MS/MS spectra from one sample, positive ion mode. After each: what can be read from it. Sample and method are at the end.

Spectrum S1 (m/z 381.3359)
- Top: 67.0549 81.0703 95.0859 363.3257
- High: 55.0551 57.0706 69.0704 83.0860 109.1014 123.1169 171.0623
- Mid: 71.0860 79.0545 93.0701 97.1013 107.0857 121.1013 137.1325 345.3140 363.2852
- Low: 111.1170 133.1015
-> Assigned ions: 363.3257 C24H43O2+, 109.1014 C8H13+, 95.0859 C7H11+, 81.0703 C6H9+, 69.0704 C5H9+, 67.0549 C5H7+. Composition C24H45O3+; not identified further. Class: Fatty Acyls. It comes off at 517 s.

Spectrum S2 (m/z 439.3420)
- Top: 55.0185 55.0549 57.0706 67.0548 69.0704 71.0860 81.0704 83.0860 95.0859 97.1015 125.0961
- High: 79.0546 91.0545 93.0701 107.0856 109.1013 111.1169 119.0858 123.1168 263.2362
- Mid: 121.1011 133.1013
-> Assigned ions: 125.0961 C8H13O+, 69.0704 C5H9+. Best ion formula, uncertain: C26H47O5+. It comes off at 519 s.

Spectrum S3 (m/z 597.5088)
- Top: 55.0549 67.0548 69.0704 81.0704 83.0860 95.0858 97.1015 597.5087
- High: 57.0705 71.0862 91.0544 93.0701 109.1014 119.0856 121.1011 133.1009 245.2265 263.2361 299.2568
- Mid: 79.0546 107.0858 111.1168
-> Composition C36H69O6+; not identified further. Class: Fatty Acyls. It comes off at 520 s.

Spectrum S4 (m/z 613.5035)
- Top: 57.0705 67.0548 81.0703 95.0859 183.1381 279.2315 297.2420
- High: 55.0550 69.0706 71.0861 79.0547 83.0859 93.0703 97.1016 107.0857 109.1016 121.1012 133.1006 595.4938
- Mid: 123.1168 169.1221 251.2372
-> Fragment formulas: 279.2315 C18H31O2+, 183.1381 C11H19O2+, 81.0703 C6H9+. Best ion formula, uncertain: C36H69O7+. It comes off at 522 s.

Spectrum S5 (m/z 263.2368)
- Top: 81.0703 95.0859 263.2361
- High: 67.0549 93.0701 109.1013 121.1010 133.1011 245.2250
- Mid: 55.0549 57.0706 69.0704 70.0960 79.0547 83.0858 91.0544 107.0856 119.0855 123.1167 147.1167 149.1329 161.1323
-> Peaks explained: 133.1011 C10H13+, 109.1013 C8H13+, 95.0859 C7H11+, 93.0701 C7H9+, 81.0703 C6H9+, 67.0549 C5H7+. Composition C18H31O+; not identified further. Class: Fatty Acyls. May be an in-source fragment of S2. It comes off at 523 s.

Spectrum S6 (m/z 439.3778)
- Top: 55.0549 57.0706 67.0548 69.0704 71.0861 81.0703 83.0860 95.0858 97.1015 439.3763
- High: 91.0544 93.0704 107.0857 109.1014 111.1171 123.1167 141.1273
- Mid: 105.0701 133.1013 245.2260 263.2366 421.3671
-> Assigned ions: 83.0860 C6H11+, 81.0703 C6H9+, 71.0861 C5H11+, 69.0704 C5H9+, 57.0706 C4H9+, 55.0549 C4H7+. Level 3: related to MG 24:1, with -H2 (-2.0157 Da). So [M+H]+ of C27H50O4. Most simply two fewer hydrogens (one more ring or double bond), position undetermined. The link is tentative. It comes off at 525 s.

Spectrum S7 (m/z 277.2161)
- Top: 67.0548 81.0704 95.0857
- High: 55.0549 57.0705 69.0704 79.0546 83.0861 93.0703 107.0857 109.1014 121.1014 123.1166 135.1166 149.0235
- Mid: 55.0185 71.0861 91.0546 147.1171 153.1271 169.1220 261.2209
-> Composition C18H29O2+; not identified further. Class: Fatty Acyls. May be an in-source fragment. It comes off at 526 s.

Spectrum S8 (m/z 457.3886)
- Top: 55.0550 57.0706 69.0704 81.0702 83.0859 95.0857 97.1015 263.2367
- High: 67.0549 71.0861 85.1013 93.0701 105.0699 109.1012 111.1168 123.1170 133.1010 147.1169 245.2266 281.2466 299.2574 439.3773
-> Fragments: 81.0702 C6H9+, 69.0704 C5H9+. Level 3: related to MG 24:1, with +O (+15.9949 Da). That gives C27H52O5 ([M+H]+). Probably an extra oxygen (hydroxylated or oxidized form); the site is not known. The link is tentative. It comes off at 527 s.

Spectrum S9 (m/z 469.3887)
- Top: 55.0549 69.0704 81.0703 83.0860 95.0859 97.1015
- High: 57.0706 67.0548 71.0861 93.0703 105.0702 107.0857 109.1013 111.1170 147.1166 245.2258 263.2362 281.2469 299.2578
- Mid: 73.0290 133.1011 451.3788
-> Fragments: 83.0860 C6H11+, 81.0703 C6H9+, 69.0704 C5H9+. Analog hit: MG 24:1 | [M+H]+ | delta +27.9949 | +CO. Likely C28H52O5, observed as [M+H]+. The scaffold is a hypothesis. It comes off at 533 s.

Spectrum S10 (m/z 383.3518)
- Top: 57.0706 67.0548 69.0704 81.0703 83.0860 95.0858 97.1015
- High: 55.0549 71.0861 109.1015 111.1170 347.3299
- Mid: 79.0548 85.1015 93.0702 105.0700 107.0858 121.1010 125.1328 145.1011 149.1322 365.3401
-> Likely formula C24H46O3 ([M+H]+, ion C24H47O3+). It comes off at 534 s.

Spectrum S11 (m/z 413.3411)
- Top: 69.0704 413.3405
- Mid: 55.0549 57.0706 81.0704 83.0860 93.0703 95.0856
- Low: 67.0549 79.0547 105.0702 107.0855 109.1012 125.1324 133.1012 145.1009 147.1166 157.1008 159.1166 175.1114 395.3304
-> Composition C28H45O2+; not identified further. It comes off at 535 s.

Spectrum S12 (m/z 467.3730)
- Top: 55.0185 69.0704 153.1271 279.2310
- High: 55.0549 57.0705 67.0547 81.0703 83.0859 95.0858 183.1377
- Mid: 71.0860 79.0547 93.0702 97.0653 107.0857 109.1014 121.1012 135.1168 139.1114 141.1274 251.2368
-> Best ion formula, uncertain: C28H51O5+. It comes off at 538 s.

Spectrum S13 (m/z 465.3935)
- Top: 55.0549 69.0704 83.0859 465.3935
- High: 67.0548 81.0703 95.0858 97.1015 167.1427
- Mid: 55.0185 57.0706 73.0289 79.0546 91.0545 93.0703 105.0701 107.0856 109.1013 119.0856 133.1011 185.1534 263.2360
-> Fragment formulas: 97.1015 C7H13+, 95.0858 C7H11+, 83.0859 C6H11+, 81.0703 C6H9+, 69.0704 C5H9+, 55.0549 C4H7+. Best ion formula, uncertain: C29H53O4+. It comes off at 543 s.

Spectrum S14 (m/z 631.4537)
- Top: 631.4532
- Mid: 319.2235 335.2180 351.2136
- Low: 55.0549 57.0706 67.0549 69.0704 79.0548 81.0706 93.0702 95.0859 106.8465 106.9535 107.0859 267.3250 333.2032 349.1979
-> Main product ions: 351.2136 C18H32NaO5+, 333.2032 C18H30NaO4+. Likely formula C36H64O7 ([M+Na]+, ion C36H64NaO7+). Class: Fatty Acyls. It comes off at 545 s.

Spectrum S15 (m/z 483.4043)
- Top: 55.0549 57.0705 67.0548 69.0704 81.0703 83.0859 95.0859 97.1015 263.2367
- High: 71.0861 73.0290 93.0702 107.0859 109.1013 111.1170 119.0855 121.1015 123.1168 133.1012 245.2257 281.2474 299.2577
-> Level 3: related to MG 24:1, with +C2H2O (+42.0106 Da). Formula C29H54O5, [M+H]+. The formula is firmer than the structure. It comes off at 546 s.

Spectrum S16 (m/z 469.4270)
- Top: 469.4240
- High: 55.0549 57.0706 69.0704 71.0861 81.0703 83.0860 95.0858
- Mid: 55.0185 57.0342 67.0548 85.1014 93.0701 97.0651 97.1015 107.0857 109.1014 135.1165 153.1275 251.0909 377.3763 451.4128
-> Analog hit: MG 24:1 | [M+H]+ | delta +28.0313 | +C2H4. So [M+H]+ of C29H56O4. Likely change: C2H4 more (chain two carbons longer, or two methyls). The formula is firmer than the structure. It comes off at 547 s.

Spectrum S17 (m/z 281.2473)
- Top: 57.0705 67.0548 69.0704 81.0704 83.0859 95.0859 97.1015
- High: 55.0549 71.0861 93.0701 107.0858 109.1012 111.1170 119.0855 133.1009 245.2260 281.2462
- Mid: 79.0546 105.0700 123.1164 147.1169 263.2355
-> FA 18:2, C18H32O2, [M+H]+ (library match). (fatty acid) Co-elutes with S15, which gives this ion as a fragment: possibly formed in the source. It comes off at 548 s.

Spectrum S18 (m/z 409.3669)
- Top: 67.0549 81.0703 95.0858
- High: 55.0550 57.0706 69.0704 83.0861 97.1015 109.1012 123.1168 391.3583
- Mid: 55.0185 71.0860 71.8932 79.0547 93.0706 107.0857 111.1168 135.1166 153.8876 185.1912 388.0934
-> Composition C26H49O3+; not identified further. It comes off at 550 s.

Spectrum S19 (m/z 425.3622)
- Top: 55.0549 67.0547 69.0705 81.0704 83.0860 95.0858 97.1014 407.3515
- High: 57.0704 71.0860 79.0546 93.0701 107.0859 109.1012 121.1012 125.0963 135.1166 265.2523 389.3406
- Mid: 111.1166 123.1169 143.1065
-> Level 3: related to MG 18:1, with +C5H8 (+68.0626 Da). Formula C26H48O4, [M+H]+. The scaffold is a hypothesis. It comes off at 556 s.

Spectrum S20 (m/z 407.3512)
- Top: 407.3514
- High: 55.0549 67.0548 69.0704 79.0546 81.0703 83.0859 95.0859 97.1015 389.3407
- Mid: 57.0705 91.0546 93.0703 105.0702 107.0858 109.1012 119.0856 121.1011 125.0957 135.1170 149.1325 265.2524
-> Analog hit: MG 18:1 | [M+H-H2O]+ | delta +68.0626 | +C5H8. Ion formula C26H47O3+. The scaffold is a hypothesis. Co-elutes with S19, which gives this ion as a fragment: possibly formed in the source. It comes off at 558 s.

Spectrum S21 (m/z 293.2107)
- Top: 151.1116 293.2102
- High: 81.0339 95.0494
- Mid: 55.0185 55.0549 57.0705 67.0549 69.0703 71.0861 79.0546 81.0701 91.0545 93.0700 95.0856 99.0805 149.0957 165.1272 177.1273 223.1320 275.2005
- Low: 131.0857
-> Composition C18H29O3+; not identified further. It comes off at 559 s.

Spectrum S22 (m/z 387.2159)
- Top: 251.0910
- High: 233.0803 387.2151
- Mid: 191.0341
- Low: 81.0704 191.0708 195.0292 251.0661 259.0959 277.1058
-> Likely formula C23H30O5 ([M+H]+, ion C23H31O5+). Class: Benzopyrans. It comes off at 561 s.
Candidates for C23H30O5 [M+H]+, with the chance of each: CC(C)CC(=O)c1c(O)c(C=O)c(O)c2c1OC1(C)C(C2)CC2(C(C)C)CC21 (6%) | euglobal IIC, CC(C)CC(=O)c1c(O)c(C=O)c2c(c1O)CC1CC(C(C)C)C=CC1(C)O2 (5%) | euglobal T1, CC(C)CC(=O)c1c(O)c(C=O)c(O)c2c1OC1(C)C=CC(C(C)C)CC1C2 (4%) | Euglobal Ib, CC(C)CC1CC2(CCC3(C(C)C)CC23)Oc2c(C=O)c(O)c(C=O)c(O)c21 (4%) | Euglobal G3, CC(C)CC(=O)c1c(O)c(C=O)c2c(c1O)CCC1(CCC3CC1C3(C)C)O2 (3%) | other (78%)

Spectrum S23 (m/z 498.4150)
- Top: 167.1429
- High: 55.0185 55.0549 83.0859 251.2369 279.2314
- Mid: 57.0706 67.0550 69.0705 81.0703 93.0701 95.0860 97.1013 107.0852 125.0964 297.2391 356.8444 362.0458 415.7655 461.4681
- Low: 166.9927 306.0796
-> Fragment formulas: 167.1429 C11H19O+, 83.0859 C6H11+. Best ion formula, uncertain: C29H56NO5+. It comes off at 563 s.

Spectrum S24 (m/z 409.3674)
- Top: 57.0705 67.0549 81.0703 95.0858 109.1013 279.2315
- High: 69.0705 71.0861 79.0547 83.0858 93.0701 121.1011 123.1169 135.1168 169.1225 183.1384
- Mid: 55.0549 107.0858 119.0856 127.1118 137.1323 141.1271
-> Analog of FA 22:1; mass difference +70.0419, +C4H6O. Ion C26H49O3+, neutral C26H48O3. The scaffold is a hypothesis. It comes off at 582 s.

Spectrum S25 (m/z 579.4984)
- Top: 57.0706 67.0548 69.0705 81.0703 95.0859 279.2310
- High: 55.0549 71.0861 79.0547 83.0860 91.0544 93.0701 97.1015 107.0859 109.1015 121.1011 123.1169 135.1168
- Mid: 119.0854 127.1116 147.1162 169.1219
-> Peaks explained: 81.0703 C6H9+, 67.0548 C5H7+, 57.0706 C4H9+. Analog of DG 36:2; mass difference -42.0470, -C3H6. So [M+H]+ of C36H66O5. Suggests C3H6 fewer (shorter chain). The scaffold is a hypothesis. It comes off at 582 s.

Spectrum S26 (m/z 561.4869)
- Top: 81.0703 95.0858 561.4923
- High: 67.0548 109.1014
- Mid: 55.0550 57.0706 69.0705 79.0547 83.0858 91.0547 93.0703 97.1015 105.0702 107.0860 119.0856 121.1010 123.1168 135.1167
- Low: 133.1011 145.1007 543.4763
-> Assigned ions: 109.1014 C8H13+, 95.0858 C7H11+, 81.0703 C6H9+. Tentative: FA 18:2 (C18H32O2, [2M+H]+). Belongs to fatty acid. It comes off at 586 s.

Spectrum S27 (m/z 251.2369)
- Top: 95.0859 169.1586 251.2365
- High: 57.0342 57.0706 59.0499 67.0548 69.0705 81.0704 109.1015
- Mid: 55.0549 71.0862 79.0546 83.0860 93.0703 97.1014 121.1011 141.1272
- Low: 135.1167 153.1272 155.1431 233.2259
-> Composition C17H31O+; not identified further. Class: Organooxygen compounds. It comes off at 594 s.

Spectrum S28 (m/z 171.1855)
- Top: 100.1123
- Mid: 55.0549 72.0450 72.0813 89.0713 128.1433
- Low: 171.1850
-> Fragment formulas: 100.1123 C6H14N+, 72.0813 C4H10N+, 55.0549 C4H7+. Likely formula C10H22N2 ([M+H]+, ion C10H23N2+). It comes off at 726 s.

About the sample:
Instrument: Q Exactive Plus
Study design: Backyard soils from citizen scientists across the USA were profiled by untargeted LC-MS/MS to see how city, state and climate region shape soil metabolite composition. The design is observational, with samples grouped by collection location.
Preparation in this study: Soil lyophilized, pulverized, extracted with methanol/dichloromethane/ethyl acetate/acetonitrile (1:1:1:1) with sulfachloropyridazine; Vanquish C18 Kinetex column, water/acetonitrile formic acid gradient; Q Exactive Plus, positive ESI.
Sample: material: backyard soil; setting: city: Ladera Ranch; extract: methanol/dichloromethane/ethyl acetate/acetonitrile 1:1:1:1; state: CA; method: C18 reverse phase, positive mode, Q Exactive Plus
Dataset: Universtiy of Oklahoma USA soils 2019
Repository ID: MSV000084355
